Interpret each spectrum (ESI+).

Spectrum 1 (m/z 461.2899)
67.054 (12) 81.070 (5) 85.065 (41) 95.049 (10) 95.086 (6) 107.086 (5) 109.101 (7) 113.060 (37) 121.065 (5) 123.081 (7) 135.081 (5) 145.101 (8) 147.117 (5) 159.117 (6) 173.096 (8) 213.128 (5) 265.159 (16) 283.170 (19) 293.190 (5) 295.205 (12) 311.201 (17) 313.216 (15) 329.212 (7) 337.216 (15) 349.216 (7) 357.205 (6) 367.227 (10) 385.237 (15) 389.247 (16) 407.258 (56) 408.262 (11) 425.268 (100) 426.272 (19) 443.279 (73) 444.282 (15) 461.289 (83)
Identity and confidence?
Composition C27H41O6+; not identified further. Eluted at 5.0 min.

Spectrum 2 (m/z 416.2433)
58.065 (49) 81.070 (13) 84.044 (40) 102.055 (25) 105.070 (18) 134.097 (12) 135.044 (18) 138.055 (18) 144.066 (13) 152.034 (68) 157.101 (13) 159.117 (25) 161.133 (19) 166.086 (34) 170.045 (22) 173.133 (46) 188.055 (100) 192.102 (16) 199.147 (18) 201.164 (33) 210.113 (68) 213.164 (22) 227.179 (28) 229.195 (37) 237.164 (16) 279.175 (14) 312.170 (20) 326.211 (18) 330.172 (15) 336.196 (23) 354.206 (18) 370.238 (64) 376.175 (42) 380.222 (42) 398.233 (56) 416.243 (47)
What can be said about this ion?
C24H34NO5+; most likely C24H33NO5 as [M+H]+. No structure assigned. Eluted at 5.0 min.

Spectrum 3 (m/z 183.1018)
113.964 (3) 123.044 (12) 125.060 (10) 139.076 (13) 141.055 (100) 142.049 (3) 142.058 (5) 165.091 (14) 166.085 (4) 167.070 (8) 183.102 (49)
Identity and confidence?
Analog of 2-Methyl-5-(prop-1-en-2-yl)cyclohex-3-enone (C=C(C)C1C=CC(C)C(=O)C1); mass difference +31.9898, +O2. So [M+H]+ of C10H14O3. Likely change: two more oxygens. The scaffold is a hypothesis. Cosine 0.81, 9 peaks. Eluted at 5.0 min.

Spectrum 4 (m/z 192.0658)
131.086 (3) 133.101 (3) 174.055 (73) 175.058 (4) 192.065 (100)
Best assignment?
Composition C10H10NO3+; not identified further. Eluted at 5.0 min.

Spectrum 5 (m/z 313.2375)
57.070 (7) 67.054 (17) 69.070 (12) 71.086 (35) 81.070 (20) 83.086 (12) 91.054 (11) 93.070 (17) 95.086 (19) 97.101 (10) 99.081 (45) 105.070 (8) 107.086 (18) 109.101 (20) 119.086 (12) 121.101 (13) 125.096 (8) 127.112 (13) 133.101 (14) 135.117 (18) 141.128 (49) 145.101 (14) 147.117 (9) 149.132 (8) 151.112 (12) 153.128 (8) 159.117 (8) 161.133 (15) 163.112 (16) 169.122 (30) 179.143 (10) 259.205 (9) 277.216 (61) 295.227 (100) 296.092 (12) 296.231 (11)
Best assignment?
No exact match. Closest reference: FA 18:2;O ([M+H]+ 297.2424), shifted by +15.9949 (+O). Likely C18H32O4, observed as [M+H]+. Probably an extra oxygen (hydroxylated or oxidized form); the site is not known. Treat the relationship as a lead only. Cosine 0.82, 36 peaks. Eluted at 5.1 min.

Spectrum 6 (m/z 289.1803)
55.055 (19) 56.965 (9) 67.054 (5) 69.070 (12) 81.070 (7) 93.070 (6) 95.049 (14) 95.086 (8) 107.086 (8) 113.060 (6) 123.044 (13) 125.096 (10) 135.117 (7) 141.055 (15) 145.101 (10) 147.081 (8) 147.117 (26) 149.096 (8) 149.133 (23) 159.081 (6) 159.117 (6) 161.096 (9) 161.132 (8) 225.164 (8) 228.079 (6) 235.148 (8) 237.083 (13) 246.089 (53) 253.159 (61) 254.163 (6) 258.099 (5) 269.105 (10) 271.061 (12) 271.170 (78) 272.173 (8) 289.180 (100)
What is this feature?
C18H25O3+; most likely C18H24O3 as [M+H]+. No structure assigned. Eluted at 5.1 min.
Candidates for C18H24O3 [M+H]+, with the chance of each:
CC12CCC3C4CC(O)C(=O)C=C4CCC3C1CCC2=O, p=0.15
CC12CCC3C(CCC4=CC(=O)CC(O)C43)C1CCC2=O, p=0.07
CC12CCC3C(CCC4=CC(=O)C5OC5C43)C1CCC2O, p=0.07
Refisolone, CC12CCC3C(CCC4=CC(=O)CCC43O)C1CC1OC12, p=0.06
CC12CCC34OC35CCC(=O)C=C5CCC4C1CCC2O, p=0.05
other, p=0.60

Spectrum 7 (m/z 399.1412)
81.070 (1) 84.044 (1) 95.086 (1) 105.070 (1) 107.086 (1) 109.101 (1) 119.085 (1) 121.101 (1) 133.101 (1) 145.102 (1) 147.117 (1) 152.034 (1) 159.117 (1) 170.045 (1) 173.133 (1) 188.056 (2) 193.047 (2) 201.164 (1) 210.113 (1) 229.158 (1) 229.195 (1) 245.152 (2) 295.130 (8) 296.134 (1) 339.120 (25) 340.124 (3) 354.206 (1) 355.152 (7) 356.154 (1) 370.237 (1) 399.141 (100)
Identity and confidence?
C20H24NaO7+; most likely C20H24O7 as [M+Na]+. No structure assigned. Eluted at 5.1 min.

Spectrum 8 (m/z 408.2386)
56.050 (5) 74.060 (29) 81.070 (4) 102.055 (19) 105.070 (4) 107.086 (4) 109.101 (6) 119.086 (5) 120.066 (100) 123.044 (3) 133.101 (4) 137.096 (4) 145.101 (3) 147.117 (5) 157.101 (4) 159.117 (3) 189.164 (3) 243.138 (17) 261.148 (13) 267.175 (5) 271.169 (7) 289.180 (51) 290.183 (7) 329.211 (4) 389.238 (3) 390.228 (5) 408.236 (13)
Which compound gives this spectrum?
C22H34NO6+; most likely C22H33NO6 as [M+H]+. No structure assigned. Eluted at 5.1 min.

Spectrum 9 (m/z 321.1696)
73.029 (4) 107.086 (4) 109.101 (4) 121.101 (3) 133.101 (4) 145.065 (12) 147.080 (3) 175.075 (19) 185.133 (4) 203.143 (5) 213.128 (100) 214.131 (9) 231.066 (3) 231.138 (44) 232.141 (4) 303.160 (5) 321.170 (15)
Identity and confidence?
C18H25O5+; most likely C18H24O5 as [M+H]+. No structure assigned. Eluted at 5.1 min.

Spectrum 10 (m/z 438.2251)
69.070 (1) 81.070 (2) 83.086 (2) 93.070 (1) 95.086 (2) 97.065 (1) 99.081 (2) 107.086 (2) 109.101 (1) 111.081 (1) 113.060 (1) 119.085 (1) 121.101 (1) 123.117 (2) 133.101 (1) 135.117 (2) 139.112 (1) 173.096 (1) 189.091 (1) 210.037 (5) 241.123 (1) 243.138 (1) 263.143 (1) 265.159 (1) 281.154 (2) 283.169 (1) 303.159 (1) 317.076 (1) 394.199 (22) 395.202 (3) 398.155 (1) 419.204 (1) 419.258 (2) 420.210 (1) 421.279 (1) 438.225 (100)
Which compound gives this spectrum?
C24H33NNaO5+; most likely C24H33NO5 as [M+Na]+. No structure assigned. Eluted at 5.1 min.

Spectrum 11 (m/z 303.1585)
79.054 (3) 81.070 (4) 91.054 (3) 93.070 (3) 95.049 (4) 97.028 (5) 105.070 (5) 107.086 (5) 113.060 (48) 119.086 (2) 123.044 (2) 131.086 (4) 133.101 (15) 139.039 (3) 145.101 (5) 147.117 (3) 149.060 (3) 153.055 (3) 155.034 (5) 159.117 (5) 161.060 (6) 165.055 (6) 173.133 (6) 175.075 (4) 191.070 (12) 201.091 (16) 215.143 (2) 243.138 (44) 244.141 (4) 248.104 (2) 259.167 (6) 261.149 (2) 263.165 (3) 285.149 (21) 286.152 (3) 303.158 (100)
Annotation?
Composition C18H23O4+; not identified further. Eluted at 5.1 min.

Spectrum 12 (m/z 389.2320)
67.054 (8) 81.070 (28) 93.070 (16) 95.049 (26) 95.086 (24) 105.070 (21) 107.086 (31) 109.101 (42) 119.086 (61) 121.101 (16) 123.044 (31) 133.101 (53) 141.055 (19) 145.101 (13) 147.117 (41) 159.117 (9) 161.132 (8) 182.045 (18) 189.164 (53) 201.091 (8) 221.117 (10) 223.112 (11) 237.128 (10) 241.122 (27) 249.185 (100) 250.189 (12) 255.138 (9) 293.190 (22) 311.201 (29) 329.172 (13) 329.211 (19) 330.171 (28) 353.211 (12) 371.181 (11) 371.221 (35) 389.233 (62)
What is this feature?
Composition C23H33O5+; not identified further. Eluted at 5.1 min.

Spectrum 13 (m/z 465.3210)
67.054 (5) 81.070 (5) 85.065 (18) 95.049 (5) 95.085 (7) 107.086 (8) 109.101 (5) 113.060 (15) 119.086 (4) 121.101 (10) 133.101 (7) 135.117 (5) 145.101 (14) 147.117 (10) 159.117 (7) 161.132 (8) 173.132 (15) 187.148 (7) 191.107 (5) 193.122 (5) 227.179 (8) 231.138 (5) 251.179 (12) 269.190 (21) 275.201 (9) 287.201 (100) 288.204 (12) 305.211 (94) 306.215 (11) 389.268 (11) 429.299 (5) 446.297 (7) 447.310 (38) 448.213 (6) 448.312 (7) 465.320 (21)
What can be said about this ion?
Composition C27H45O6+; not identified further. Class: Steroids and steroid derivatives. Eluted at 5.1 min.

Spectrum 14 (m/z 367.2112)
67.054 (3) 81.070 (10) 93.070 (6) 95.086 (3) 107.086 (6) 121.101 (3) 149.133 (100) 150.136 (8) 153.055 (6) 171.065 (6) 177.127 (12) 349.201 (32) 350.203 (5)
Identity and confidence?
Composition C20H31O6+; not identified further. Eluted at 5.1 min.

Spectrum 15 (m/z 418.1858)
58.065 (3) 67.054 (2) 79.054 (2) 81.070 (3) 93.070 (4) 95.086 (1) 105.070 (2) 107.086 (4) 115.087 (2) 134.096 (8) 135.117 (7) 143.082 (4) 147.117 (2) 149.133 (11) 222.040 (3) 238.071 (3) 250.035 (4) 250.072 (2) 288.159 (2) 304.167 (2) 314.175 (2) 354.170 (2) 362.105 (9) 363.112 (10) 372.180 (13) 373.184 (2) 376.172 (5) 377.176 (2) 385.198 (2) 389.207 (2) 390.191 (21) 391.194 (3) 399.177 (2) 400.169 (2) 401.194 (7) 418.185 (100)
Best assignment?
C22H28NO7+; most likely C22H27NO7 as [M+H]+. No structure assigned. Eluted at 5.2 min.
Candidates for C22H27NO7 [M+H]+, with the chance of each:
CC1C=CC2CCCCC2C1c1cc(NC(CCC(=O)O)C(=O)O)c(C=O)c(=O)o1, p=0.34
other, p=0.66

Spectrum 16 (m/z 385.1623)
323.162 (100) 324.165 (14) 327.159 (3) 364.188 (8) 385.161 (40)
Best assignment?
C20H26NaO6+; most likely C20H26O6 as [M+Na]+. No structure assigned. Eluted at 5.2 min.

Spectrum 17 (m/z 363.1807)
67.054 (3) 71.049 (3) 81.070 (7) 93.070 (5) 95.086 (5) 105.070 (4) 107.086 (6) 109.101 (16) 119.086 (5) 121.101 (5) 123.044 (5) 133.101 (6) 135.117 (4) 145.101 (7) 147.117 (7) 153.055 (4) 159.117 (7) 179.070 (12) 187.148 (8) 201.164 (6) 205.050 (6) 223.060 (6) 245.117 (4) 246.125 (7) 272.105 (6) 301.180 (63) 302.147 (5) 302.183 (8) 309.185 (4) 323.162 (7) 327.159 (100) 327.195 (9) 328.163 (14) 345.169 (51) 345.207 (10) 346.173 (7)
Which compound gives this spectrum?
C20H27O6+; most likely C20H26O6 as [M+H]+. No structure assigned. Eluted at 5.2 min.

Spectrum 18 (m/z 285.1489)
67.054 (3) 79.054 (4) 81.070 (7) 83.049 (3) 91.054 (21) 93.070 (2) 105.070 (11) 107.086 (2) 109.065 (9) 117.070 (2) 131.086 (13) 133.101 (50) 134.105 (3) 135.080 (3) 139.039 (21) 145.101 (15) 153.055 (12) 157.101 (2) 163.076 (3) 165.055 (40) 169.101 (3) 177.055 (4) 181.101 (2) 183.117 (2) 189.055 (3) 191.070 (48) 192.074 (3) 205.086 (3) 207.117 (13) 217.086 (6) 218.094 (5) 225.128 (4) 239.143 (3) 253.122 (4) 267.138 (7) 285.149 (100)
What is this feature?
Composition C18H21O3+; not identified further. Eluted at 5.2 min.

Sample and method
Organism or sample type: Alternaria
Acquired on: Q Exactive
Method: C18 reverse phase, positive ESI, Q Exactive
Extract: ethyl acetate
Material: fungal culture extract
Time: 3 weeks
Data set: Chemical and Genetic Fungal Diversity
MassIVE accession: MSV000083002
